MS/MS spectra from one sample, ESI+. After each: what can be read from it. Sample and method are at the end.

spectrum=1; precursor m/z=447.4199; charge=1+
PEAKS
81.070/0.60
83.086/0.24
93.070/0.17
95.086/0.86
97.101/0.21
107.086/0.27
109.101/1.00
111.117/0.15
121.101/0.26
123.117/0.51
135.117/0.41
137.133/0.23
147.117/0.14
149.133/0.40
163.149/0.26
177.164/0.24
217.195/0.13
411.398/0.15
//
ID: The ion is C30H55O2+. Likely class: Prenol lipids. (p = 0.98). Observed at 297 s.
Peak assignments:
- m/z 81.070 C6H9+
- m/z 83.086 C6H11+
- m/z 93.070 C7H9+
- m/z 95.086 C7H11+
- m/z 97.101 C7H13+
- m/z 107.086 C8H11+
- m/z 109.101 C8H13+
- m/z 111.117 C8H15+
- m/z 121.101 C9H13+
- m/z 123.117 C9H15+
- m/z 135.117 C10H15+
- m/z 137.133 C10H17+
- m/z 147.117 C11H15+
- m/z 149.133 C11H17+
- m/z 163.149 C12H19+
- m/z 177.164 C13H21+
- m/z 217.195 C16H25+
- m/z 411.398 C30H51+

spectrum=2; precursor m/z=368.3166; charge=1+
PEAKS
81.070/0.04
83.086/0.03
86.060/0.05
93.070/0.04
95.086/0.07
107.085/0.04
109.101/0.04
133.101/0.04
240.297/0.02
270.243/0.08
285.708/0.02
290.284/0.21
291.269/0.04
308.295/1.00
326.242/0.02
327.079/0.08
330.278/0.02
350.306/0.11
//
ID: C22H42NO3+; most likely C22H41NO3 as [M+H]+. No structure assigned. (p = 0.74). Observed at 299 s.
Peak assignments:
- m/z 86.060 C4H8NO+
- m/z 93.070 C7H9+
- m/z 95.086 C7H11+
- m/z 270.243 C16H32NO2+
- m/z 290.284 C20H36N+
- m/z 291.269 C20H35O+
- m/z 308.295 C20H38NO+
- m/z 350.306 C22H40NO2+
Candidates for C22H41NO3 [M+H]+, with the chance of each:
- 3-O-acetylspectaline, CC(=O)CCCCCCCCCCCCC1CCC(OC(C)=O)C(C)N1, p=44%
- CCCCCCCCC=CCCCCCCCC(=O)C(CO)NC(C)=O (in silico), p=5%
- other, p=51%

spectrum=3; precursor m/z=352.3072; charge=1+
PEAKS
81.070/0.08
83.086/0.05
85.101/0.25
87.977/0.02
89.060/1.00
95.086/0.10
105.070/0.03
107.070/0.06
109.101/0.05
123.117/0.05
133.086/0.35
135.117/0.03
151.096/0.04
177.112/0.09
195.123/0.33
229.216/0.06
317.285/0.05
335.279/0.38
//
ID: C18H42NO5+; most likely C18H38O5 as [M+NH4]+. No structure assigned. (p = 0.97). Observed at 300 s.
Peak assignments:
- m/z 81.070 C6H9+
- m/z 83.086 C6H11+
- m/z 85.101 C6H13+
- m/z 95.086 C7H11+
- m/z 107.070 C4H11O3+
- m/z 109.101 C8H13+
- m/z 123.117 C9H15+
- m/z 195.123 C8H19O5+
- m/z 335.279 C18H39O5+
Candidates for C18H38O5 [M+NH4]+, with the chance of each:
- 2-[2-[2-(2-decoxyethoxy)ethoxy]ethoxy]ethanol, CCCCCCCCCCOCCOCCOCCOCCO, p=37%
- 2-[2-[2-[2-(8-methylnonoxy)ethoxy]ethoxy]ethoxy]ethanol, CC(C)CCCCCCCOCCOCCOCCOCCO, p=5%
- other, p=58%

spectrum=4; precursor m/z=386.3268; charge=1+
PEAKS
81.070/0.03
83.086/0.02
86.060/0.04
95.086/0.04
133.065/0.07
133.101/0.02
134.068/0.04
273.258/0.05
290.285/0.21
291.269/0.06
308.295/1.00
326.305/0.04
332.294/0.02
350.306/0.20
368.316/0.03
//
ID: The ion is C22H44NO4+. (p = 1.00). Observed at 300 s.
Peak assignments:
- m/z 86.060 C4H8NO+
- m/z 133.065 C9H9O+
- m/z 273.258 C20H33+
- m/z 290.285 C20H36N+
- m/z 291.269 C20H35O+
- m/z 308.295 C20H38NO+
- m/z 350.306 C22H40NO2+

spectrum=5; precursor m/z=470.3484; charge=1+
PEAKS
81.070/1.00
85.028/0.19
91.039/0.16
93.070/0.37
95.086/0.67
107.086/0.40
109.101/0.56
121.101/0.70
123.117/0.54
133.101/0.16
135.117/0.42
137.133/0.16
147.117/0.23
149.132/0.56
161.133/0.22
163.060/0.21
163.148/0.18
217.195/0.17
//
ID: The ion is C26H48NO6+. (p = 0.99). Observed at 307 s.
Peak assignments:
- m/z 81.070 C6H9+
- m/z 85.028 C4H5O2+
- m/z 91.039 C3H7O3+
- m/z 93.070 C7H9+
- m/z 95.086 C7H11+
- m/z 107.086 C8H11+
- m/z 109.101 C8H13+
- m/z 121.101 C9H13+
- m/z 123.117 C9H15+
- m/z 133.101 C10H13+
- m/z 135.117 C10H15+
- m/z 137.133 C10H17+
- m/z 147.117 C11H15+
- m/z 149.132 C11H17+
- m/z 161.133 C12H17+
- m/z 163.060 C6H11O5+
- m/z 163.148 C12H19+
- m/z 217.195 C16H25+

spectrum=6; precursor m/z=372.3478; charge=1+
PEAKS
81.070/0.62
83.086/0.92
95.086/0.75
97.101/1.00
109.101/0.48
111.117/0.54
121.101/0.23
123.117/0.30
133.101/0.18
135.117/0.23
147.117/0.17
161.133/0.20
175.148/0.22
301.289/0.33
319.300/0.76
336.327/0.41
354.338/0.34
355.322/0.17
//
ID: The ion is C22H46NO3+. (p = 1.00). Observed at 307 s.
Peak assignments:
- m/z 81.070 C6H9+
- m/z 83.086 C6H11+
- m/z 95.086 C7H11+
- m/z 97.101 C7H13+
- m/z 109.101 C8H13+
- m/z 111.117 C8H15+
- m/z 121.101 C9H13+
- m/z 123.117 C9H15+
- m/z 133.101 C10H13+
- m/z 135.117 C10H15+
- m/z 147.117 C11H15+
- m/z 161.133 C12H17+
- m/z 175.148 C13H19+
- m/z 301.289 C22H37+
- m/z 319.300 C22H39O+
- m/z 336.327 C22H42NO+
- m/z 354.338 C22H44NO2+
- m/z 355.322 C22H43O3+

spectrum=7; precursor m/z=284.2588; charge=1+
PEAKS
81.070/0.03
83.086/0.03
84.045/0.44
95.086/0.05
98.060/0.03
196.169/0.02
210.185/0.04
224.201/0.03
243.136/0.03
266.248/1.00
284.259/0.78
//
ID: C17H34NO2+; most likely C17H33NO2 as [M+H]+. No structure assigned. (p = 0.91). Observed at 309 s.
Peak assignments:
- m/z 84.045 C4H6NO+
- m/z 95.086 C7H11+
- m/z 210.185 C13H24NO+
- m/z 266.248 C17H32NO+
- m/z 284.259 C17H34NO2+ precursor

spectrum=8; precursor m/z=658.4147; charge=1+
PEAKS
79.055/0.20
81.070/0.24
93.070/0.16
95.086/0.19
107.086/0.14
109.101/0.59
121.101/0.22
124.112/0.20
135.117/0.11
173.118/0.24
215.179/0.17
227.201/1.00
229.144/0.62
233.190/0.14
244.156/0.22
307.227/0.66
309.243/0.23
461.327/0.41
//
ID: The ion is C34H60NO11+. (p = 0.92). Observed at 317 s.
Peak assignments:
- m/z 79.055 C6H7+
- m/z 81.070 C6H9+
- m/z 93.070 C7H9+
- m/z 95.086 C7H11+
- m/z 107.086 C8H11+
- m/z 109.101 C8H13+
- m/z 121.101 C9H13+
- m/z 135.117 C10H15+
- m/z 173.118 C9H17O3+
- m/z 215.179 C16H23+
- m/z 227.201 C14H27O2+
- m/z 229.144 C12H21O4+
- m/z 233.190 C16H25O+
- m/z 307.227 C19H31O3+
- m/z 309.243 C19H33O3+
- m/z 461.327 C28H45O5+

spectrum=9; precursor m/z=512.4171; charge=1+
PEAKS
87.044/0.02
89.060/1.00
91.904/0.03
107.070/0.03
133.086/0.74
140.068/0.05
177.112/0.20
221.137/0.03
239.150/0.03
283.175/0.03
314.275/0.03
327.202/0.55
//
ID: C26H58NO8+; most likely C26H54O8 as [M+NH4]+. No structure assigned. (p = 0.96). Observed at 318 s.
Peak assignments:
- m/z 89.060 C4H9O2+
- m/z 133.086 C6H13O3+
- m/z 177.112 C8H17O4+
- m/z 327.202 C14H31O8+
Candidates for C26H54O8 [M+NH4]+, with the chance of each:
- Dodecylheptaglycol, CCCCCCCCCCCCOCCOCCOCCOCCOCCOCCOCCO, p=30%
- CCCCCCCCCCC(C)OCCOCCOCCOCCOCCOCCOCCO (in silico), p=5%
- other, p=65%

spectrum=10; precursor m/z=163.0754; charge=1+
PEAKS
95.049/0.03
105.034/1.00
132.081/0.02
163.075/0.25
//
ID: The ion is C10H11O2+. (p = 1.00). Observed at 318 s.
Peak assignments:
- m/z 105.034 C7H5O+
- m/z 163.075 C10H11O2+ precursor
Candidates, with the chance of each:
- CC(C)C(=O)c1ccc(O)c(O)c1 as [M+H-H2O]+, p=30%
- Allyl benzoate, C=CCOC(=O)c1ccccc1 as [M+H]+, p=8%
- Benzoylacetone, CC(=O)CC(=O)c1ccccc1 as [M+H]+, p=6%
- other, p=56%

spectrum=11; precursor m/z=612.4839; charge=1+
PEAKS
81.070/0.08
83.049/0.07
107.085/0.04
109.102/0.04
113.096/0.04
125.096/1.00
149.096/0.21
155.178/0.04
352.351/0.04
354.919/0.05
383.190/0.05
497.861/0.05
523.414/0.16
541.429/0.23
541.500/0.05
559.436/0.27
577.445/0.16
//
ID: C35H66NO7+; most likely C35H62O7 as [M+NH4]+. No structure assigned. Likely class: Fatty Acyls. (p = 0.99). Observed at 322 s.
Peak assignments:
- m/z 81.070 C6H9+
- m/z 83.049 C5H7O+
- m/z 107.085 C8H11+
- m/z 109.102 C8H13+
- m/z 113.096 C7H13O+
- m/z 125.096 C8H13O+
- m/z 149.096 C10H13O+
- m/z 523.414 C35H55O3+
- m/z 559.436 C35H59O5+
Candidates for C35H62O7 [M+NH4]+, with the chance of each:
- mosin B, CCCCCCCCCCCCC(O)C1CCC(C(O)CCCCCC(=O)CCCCC(O)CC2=CC(C)OC2=O)O1, p=18%
- isoannonacinone, CCCCCCCCCCCCC(O)C1CCC(C(O)CCCCC(=O)CCCCCC2CC(CC(C)=O)C(=O)O2)O1, p=7%
- Annonacinone, CCCCCCCCCCCCC(O)C1CCC(C(O)CCCCC(=O)CCCCCC(O)CC2=CC(C)OC2=O)O1, p=7%
- other, p=68%

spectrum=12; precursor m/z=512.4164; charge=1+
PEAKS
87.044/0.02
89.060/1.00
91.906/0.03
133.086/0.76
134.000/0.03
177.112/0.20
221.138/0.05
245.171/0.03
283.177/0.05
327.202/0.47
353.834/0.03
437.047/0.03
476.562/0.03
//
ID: C26H58NO8+; most likely C26H54O8 as [M+NH4]+. No structure assigned. (p = 0.96). Observed at 338 s.
Peak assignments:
- m/z 89.060 C4H9O2+
- m/z 133.086 C6H13O3+
- m/z 177.112 C8H17O4+
- m/z 221.138 C10H21O5+
- m/z 327.202 C14H31O8+
Candidates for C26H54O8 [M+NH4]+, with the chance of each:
- Dodecylheptaglycol, CCCCCCCCCCCCOCCOCCOCCOCCOCCOCCOCCO, p=30%
- CCCCCCCCCCC(C)OCCOCCOCCOCCOCCOCCOCCO (in silico), p=5%
- other, p=65%

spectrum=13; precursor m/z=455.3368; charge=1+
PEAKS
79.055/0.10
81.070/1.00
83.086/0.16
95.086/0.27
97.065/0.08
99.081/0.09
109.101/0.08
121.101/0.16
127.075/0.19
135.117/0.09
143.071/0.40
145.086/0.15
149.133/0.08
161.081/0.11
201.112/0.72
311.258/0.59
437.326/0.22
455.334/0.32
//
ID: Tentative composition C26H47O6+. (p = 0.60). Observed at 339 s.
Peak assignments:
- m/z 79.055 C6H7+
- m/z 81.070 C6H9+
- m/z 83.086 C6H11+
- m/z 95.086 C7H11+
- m/z 97.065 C6H9O+
- m/z 99.081 C6H11O+
- m/z 109.101 C8H13+
- m/z 121.101 C9H13+
- m/z 127.075 C7H11O2+
- m/z 135.117 C10H15+
- m/z 143.071 C7H11O3+
- m/z 145.086 C7H13O3+
- m/z 149.133 C11H17+
- m/z 161.081 C7H13O4+
- m/z 201.112 C10H17O4+
- m/z 311.258 C19H35O3+
- m/z 437.326 C26H45O5+
- m/z 455.334 C26H47O6+ precursor

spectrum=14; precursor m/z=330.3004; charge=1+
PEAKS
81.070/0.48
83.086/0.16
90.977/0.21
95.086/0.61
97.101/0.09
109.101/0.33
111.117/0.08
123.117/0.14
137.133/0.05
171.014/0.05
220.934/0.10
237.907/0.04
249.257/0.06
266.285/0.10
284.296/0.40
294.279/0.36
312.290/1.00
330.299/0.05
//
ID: C19H40NO3+; most likely C19H39NO3 as [M+H]+. No structure assigned. (p = 0.98). Observed at 341 s.
Peak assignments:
- m/z 81.070 C6H9+
- m/z 83.086 C6H11+
- m/z 95.086 C7H11+
- m/z 97.101 C7H13+
- m/z 109.101 C8H13+
- m/z 111.117 C8H15+
- m/z 123.117 C9H15+
- m/z 137.133 C10H17+
- m/z 266.285 C18H36N+
- m/z 284.296 C18H38NO+
- m/z 294.279 C19H36NO+
- m/z 312.290 C19H38NO2+
- m/z 330.299 C19H40NO3+ precursor
Candidates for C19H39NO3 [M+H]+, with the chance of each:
- N-[(2S,3R)-1,3-dihydroxyoctadecan-2-yl]formamide, CCCCCCCCCCCCCCCC(O)C(CO)NC=O, p=26%
- other, p=74%

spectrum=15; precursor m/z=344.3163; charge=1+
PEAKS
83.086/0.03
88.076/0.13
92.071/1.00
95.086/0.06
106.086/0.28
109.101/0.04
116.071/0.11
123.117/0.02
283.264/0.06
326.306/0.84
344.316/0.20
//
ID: C20H42NO3+; most likely C20H41NO3 as [M+H]+. No structure assigned. (p = 0.96). Observed at 347 s.
Peak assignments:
- m/z 88.076 C4H10NO+
- m/z 92.071 C3H10NO2+
- m/z 95.086 C7H11+
- m/z 106.086 C4H12NO2+
- m/z 116.071 C5H10NO2+
- m/z 283.264 C18H35O2+
- m/z 326.306 C20H40NO2+
- m/z 344.316 C20H42NO3+ precursor

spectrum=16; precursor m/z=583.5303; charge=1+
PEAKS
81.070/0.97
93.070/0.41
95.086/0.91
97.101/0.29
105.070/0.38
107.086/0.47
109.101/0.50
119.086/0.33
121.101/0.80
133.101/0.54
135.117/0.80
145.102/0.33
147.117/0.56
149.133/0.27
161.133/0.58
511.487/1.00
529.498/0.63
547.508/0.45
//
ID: Tentative composition C36H71O5+. (p = 0.84). Observed at 351 s.
Peak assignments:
- m/z 81.070 C6H9+
- m/z 93.070 C7H9+
- m/z 95.086 C7H11+
- m/z 97.101 C7H13+
- m/z 105.070 C8H9+
- m/z 107.086 C8H11+
- m/z 109.101 C8H13+
- m/z 119.086 C9H11+
- m/z 121.101 C9H13+
- m/z 133.101 C10H13+
- m/z 135.117 C10H15+
- m/z 145.102 C11H13+
- m/z 147.117 C11H15+
- m/z 149.133 C11H17+
- m/z 161.133 C12H17+
- m/z 511.487 C36H63O+
- m/z 529.498 C36H65O2+
- m/z 547.508 C36H67O3+

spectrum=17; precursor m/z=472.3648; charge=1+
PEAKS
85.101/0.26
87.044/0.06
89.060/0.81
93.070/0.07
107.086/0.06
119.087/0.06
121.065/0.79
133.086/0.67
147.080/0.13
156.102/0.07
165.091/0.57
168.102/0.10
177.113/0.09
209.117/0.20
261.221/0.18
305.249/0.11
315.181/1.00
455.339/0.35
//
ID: C26H50NO6+; most likely C26H46O6 as [M+NH4]+. No structure assigned. (p = 0.99). Observed at 355 s.
Peak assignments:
- m/z 85.101 C6H13+
- m/z 87.044 C4H7O2+
- m/z 93.070 C7H9+
- m/z 107.086 C8H11+
- m/z 119.087 C9H11+
- m/z 121.065 C8H9O+
- m/z 147.080 C10H11O+
- m/z 156.102 C8H14NO2+
- m/z 165.091 C10H13O2+
- m/z 168.102 C9H14NO2+
- m/z 209.117 C12H17O3+
- m/z 315.181 C16H27O6+
- m/z 455.339 C26H47O6+
Candidates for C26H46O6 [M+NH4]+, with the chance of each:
- CCCCCCCC(C)(C)c1ccc(OCCOCCOCCOCCOCCO)cc1 (in silico), p=7%
- CCCCCCCCCCc1ccc(OCCOCCOCCOCCOCCO)cc1 (in silico), p=6%
- other, p=87%

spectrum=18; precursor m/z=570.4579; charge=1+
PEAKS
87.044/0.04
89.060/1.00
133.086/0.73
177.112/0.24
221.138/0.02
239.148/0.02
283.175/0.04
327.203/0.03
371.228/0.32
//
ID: C29H64NO9+; most likely C29H60O9 as [M+NH4]+. No structure assigned. (p = 0.96). Observed at 364 s.
Peak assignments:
- m/z 87.044 C4H7O2+
- m/z 89.060 C4H9O2+
- m/z 133.086 C6H13O3+
- m/z 177.112 C8H17O4+
- m/z 371.228 C16H35O9+
Candidates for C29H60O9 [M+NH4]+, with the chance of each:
- CCCCCCCCCCCC(C)OCCOCCOCCOCCOCCOCCOCCOCCO, p=26%
- CCCCCCCCCCCCCOCCOCCOCCOCCOCCOCCOCCOCCO, p=14%
- CCCCCCCCCCC(CC)OCCOCCOCCOCCOCCOCCOCCOCCO (in silico), p=4%
- CCCCCCC(CCCCCC)OCCOCCOCCOCCOCCOCCOCCOCCO (in silico), p=3%
- other, p=53%

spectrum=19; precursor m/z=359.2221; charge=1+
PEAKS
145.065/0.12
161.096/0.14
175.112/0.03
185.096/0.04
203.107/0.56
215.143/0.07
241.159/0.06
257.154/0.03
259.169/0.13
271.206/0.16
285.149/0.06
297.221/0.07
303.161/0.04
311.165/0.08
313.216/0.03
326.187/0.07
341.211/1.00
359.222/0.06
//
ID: The ion is C22H31O4+. (p = 1.00). Observed at 364 s.
Peak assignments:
- m/z 145.065 C10H9O+
- m/z 161.096 C11H13O+
- m/z 185.096 C13H13O+
- m/z 203.107 C13H15O2+
- m/z 215.143 C15H19O+
- m/z 241.159 C17H21O+
- m/z 259.169 C17H23O2+
- m/z 271.206 C19H27O+
- m/z 285.149 C18H21O3+
- m/z 297.221 C21H29O+
- m/z 311.165 C20H23O3+
- m/z 341.211 C22H29O3+
- m/z 359.222 C22H31O4+ precursor

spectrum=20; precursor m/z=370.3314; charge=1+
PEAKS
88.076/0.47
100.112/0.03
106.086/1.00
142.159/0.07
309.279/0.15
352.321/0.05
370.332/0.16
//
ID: Lipid FA 18:1 amide of diethanolamine (C22H43NO3, [M+H]+); chains and positions are not fixed. (p = 0.92). Observed at 365 s.
Peak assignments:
- m/z 88.076 C4H10NO+
- m/z 106.086 C4H12NO2+
- m/z 142.159 C9H20N+
- m/z 309.279 C20H37O2+
- m/z 352.321 C22H42NO2+
- m/z 370.332 C22H44NO3+ precursor

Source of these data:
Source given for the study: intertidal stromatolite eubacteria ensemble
MS platform: Q Exactive
Preparation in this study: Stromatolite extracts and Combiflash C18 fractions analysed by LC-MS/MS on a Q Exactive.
Run details: setting: intertidal pool
Data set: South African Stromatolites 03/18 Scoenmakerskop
